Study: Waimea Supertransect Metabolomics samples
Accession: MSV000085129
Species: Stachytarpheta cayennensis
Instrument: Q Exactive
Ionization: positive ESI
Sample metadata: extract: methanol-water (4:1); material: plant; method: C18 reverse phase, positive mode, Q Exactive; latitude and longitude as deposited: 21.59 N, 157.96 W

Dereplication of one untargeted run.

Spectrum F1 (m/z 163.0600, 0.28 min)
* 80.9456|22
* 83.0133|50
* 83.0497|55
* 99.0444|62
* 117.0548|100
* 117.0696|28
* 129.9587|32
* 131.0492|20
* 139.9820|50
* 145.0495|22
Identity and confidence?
The ion is C6H11O5+.
Fragment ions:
145.0495 = C6H9O4+
117.0548 = C5H9O3+
99.0444 = C5H7O2+
83.0497 = C5H7O+
83.0133 = C4H3O2+

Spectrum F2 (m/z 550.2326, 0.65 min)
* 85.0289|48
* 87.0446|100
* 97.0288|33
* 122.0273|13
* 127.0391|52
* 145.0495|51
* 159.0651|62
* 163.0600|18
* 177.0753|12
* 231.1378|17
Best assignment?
C20H40NO16+; most likely C20H36O16 as [M+NH4]+. No structure assigned.
Fragment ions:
231.1378 = C15H19O2+
177.0753 = C7H13O5+
163.0600 = C6H11O5+
159.0651 = C7H11O4+
145.0495 = C6H9O4+
127.0391 = C6H7O3+
97.0288 = C5H5O2+
87.0446 = C4H7O2+
85.0289 = C4H5O2+

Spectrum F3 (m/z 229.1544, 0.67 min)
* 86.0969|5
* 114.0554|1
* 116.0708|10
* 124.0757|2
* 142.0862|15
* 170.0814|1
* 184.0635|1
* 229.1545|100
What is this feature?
C11H21N2O3+; most likely C11H20N2O3 as [M+H]+. No structure assigned.
Candidates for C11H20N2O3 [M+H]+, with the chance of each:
0.16 H-Ile-Pro-OH, CCC(C)C(N)C(=O)N1CCCC1C(=O)O
0.03 Leucylproline, CC(C)CC(N)C(=O)N1CCCC1C(=O)O
0.81 none of these
Fragment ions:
229.1545 = C11H21N2O3+ precursor
170.0814 = C8H12NO3+
142.0862 = C7H12NO2+
124.0757 = C7H10NO+
116.0708 = C5H10NO2+
114.0554 = C5H8NO2+
86.0969 = C5H12N+

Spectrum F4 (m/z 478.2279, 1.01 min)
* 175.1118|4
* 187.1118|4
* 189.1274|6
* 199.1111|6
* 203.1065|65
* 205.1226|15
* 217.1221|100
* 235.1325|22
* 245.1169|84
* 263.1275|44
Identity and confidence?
C21H36NO11+; most likely C21H32O11 as [M+NH4]+. No structure assigned.
Fragment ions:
245.1169 = C15H17O3+
235.1325 = C14H19O3+
217.1221 = C14H17O2+
205.1226 = C13H17O2+
203.1065 = C13H15O2+
199.1111 = C14H15O+
189.1274 = C13H17O+
187.1118 = C13H15O+
175.1118 = C12H15O+

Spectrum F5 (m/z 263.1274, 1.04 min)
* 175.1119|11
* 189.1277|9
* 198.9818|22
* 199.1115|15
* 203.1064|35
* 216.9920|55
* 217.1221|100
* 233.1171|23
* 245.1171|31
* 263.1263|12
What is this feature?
The ion is C15H19O4+.
Fragment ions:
263.1263 = C15H19O4+ precursor
245.1171 = C15H17O3+
233.1171 = C14H17O3+
217.1221 = C14H17O2+
203.1064 = C13H15O2+
199.1115 = C14H15O+
189.1277 = C13H17O+
175.1119 = C12H15O+

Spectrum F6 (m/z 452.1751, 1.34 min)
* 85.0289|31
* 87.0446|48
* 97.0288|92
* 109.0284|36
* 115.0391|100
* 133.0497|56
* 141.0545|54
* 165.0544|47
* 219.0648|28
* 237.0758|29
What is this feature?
The ion is C18H30NO12+.
Fragment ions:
237.0758 = C12H13O5+
219.0648 = C12H11O4+
165.0544 = C9H9O3+
141.0545 = C7H9O3+
133.0497 = C5H9O4+
115.0391 = C5H7O3+
109.0284 = C6H5O2+
97.0288 = C5H5O2+
87.0446 = C4H7O2+
85.0289 = C4H5O2+

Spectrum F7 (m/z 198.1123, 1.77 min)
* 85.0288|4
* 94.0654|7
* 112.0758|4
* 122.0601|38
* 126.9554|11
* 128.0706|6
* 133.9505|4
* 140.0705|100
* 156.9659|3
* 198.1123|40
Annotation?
The ion is C10H16NO3+.
Fragment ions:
198.1123 = C10H16NO3+ precursor
140.0705 = C7H10NO2+
128.0706 = C6H10NO2+
122.0601 = C7H8NO+
94.0654 = C6H8N+
85.0288 = C4H5O2+

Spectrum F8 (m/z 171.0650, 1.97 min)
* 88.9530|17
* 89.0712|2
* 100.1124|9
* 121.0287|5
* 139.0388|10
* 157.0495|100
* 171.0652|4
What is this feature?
C8H11O4+; most likely C8H10O4 as [M+H]+. No structure assigned.
Candidates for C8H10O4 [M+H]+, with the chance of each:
0.35 methyl 2,5-dimethyl-4-oxofuran-3-carboxylate, COC(=O)C1=C(C)OC(C)C1=O
0.11 methyl 2-hydroxy-6-oxocyclohexene-1-carboxylate, COC(=O)C1=C(O)CCCC1=O
0.03 methyl 3-ethyl-5-oxo-2H-furan-4-carboxylate, CCC1=C(C(=O)OC)C(=O)OC1
0.51 none of these
Fragment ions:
171.0652 = C8H11O4+ precursor
157.0495 = C7H9O4+
139.0388 = C7H7O3+
121.0287 = C7H5O2+

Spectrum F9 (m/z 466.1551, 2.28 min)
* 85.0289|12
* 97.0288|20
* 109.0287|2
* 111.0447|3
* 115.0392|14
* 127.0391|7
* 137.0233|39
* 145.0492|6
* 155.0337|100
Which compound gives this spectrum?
The ion is C18H28NO13+.
Fragment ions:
155.0337 = C7H7O4+
145.0492 = C6H9O4+
137.0233 = C7H5O3+
127.0391 = C6H7O3+
115.0392 = C5H7O3+
97.0288 = C5H5O2+
85.0289 = C4H5O2+

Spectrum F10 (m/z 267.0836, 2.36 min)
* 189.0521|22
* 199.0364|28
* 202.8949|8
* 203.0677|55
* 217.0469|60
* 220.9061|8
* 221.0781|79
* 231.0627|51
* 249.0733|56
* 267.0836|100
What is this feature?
The ion is C11H16NaO6+. Another ion of the same compound would help confirm this.
Fragment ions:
267.0836 = C11H16NaO6+ precursor
249.0733 = C11H14NaO5+
221.0781 = C10H14NaO4+
203.0677 = C10H12NaO3+
189.0521 = C9H10NaO3+

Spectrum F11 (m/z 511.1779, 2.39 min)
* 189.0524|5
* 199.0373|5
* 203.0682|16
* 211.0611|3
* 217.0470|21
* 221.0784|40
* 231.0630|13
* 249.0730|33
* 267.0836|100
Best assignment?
The ion is C22H32NaO12+.
Fragment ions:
267.0836 = C11H16NaO6+
249.0730 = C11H14NaO5+
231.0630 = C11H12NaO4+
221.0784 = C10H14NaO4+
217.0470 = C10H10NaO4+
203.0682 = C10H12NaO3+
199.0373 = C10H8NaO3+
189.0524 = C9H10NaO3+

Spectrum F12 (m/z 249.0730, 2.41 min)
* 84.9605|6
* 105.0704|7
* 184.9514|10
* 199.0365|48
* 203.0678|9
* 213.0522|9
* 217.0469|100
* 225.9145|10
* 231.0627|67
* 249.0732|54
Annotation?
C11H14NaO5+; most likely C11H14O5 as [M+Na]+. No structure assigned.
Candidates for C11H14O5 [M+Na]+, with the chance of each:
0.37 Genipin, COC(=O)C1=COC(O)C2C(CO)=CCC12
0.63 none of these
Fragment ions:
249.0732 = C11H14NaO5+ precursor
231.0627 = C11H12NaO4+
217.0469 = C10H10NaO4+
203.0678 = C10H12NaO3+
105.0704 = C8H9+

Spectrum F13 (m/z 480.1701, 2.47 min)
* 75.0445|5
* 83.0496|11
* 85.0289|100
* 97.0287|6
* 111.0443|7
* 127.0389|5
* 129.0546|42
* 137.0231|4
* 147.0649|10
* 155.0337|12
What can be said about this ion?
C19H30NO13+; most likely C19H26O13 as [M+NH4]+. No structure assigned.
Fragment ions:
155.0337 = C7H7O4+
147.0649 = C6H11O4+
137.0231 = C7H5O3+
129.0546 = C6H9O3+
127.0389 = C6H7O3+
111.0443 = C6H7O2+
97.0287 = C5H5O2+
85.0289 = C4H5O2+
83.0496 = C5H7O+
75.0445 = C3H7O2+

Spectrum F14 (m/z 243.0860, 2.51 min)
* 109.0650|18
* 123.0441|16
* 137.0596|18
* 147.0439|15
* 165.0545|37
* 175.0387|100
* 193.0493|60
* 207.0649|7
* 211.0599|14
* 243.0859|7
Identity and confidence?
The ion is C11H15O6+.
Fragment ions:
243.0859 = C11H15O6+ precursor
211.0599 = C10H11O5+
207.0649 = C11H11O4+
193.0493 = C10H9O4+
175.0387 = C10H7O3+
165.0545 = C9H9O3+
147.0439 = C9H7O2+
137.0596 = C8H9O2+
123.0441 = C7H7O2+
109.0650 = C7H9O+

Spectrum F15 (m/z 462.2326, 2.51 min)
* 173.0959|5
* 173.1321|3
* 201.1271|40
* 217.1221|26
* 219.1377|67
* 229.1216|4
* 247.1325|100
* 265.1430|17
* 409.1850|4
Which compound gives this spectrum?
C21H36NO10+; most likely C21H32O10 as [M+NH4]+. No structure assigned.
Fragment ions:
265.1430 = C15H21O4+
247.1325 = C15H19O3+
229.1216 = C15H17O2+
219.1377 = C14H19O2+
217.1221 = C14H17O2+
201.1271 = C14H17O+
173.0959 = C12H13O+

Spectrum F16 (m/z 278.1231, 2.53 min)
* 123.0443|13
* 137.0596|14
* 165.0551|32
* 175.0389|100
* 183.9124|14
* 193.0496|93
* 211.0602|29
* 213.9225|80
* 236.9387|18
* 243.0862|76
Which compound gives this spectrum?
C11H20NO7+; most likely C11H16O7 as [M+NH4]+. No structure assigned.
Candidates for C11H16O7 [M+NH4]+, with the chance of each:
0.10 COC(=O)C1=COC(O)C2C1C(O)C(O)C2(C)O
0.05 COC(=O)C1C(O)OC2(O)OCC3C(O)CC1C32
0.85 none of these
Fragment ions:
243.0862 = C11H15O6+
211.0602 = C10H11O5+
193.0496 = C10H9O4+
175.0389 = C10H7O3+
165.0551 = C9H9O3+
137.0596 = C8H9O2+
123.0443 = C7H7O2+

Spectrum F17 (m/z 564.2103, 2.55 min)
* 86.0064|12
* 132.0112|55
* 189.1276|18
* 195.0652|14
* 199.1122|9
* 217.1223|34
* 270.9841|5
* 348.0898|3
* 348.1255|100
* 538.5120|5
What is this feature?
No confident match or formula.

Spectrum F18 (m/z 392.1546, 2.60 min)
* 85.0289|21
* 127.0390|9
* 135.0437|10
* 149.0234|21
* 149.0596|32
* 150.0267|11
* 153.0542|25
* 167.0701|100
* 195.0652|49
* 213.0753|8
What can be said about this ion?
Level 3: related to the [M+NH4]+ ion of a known compound, COc1c(CCC(=O)O)cccc1OC1OC(CO)C(O)C(O)C1O, with +O (+15.9949 Da). 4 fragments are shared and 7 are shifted. Ion C16H26NO10+, neutral C16H22O10. The formula is firmer than the structure.
Fragment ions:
213.0753 = C10H13O5+
195.0652 = C10H11O4+
167.0701 = C9H11O3+
153.0542 = C8H9O3+
149.0596 = C9H9O2+
135.0437 = C8H7O2+
127.0390 = C6H7O3+
85.0289 = C4H5O2+

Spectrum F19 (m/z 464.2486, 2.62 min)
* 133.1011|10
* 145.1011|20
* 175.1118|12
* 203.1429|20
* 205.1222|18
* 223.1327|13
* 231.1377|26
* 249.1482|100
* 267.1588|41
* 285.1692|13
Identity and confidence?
C21H38NO10+; most likely C21H34O10 as [M+NH4]+. No structure assigned.
Candidates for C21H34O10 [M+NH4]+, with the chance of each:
0.10 CC(=O)C1CC(C(C)(C)OC2OC(CO)C(O)C(O)C2O)CCC2(CO)OC(=O)CC12
0.90 none of these
Fragment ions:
285.1692 = C15H25O5+
267.1588 = C15H23O4+
249.1482 = C15H21O3+
231.1377 = C15H19O2+
223.1327 = C13H19O3+
205.1222 = C13H17O2+
203.1429 = C14H19O+
175.1118 = C12H15O+
145.1011 = C11H13+
133.1011 = C10H13+

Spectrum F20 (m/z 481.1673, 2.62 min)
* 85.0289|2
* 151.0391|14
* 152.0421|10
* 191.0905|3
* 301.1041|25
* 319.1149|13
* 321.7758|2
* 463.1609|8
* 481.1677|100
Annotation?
C21H30NaO11+; most likely C21H30O11 as [M+Na]+. No structure assigned.
Fragment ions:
481.1677 = C21H30NaO11+ precursor
319.1149 = C15H20NaO6+
301.1041 = C15H18NaO5+
151.0391 = C8H7O3+
85.0289 = C4H5O2+
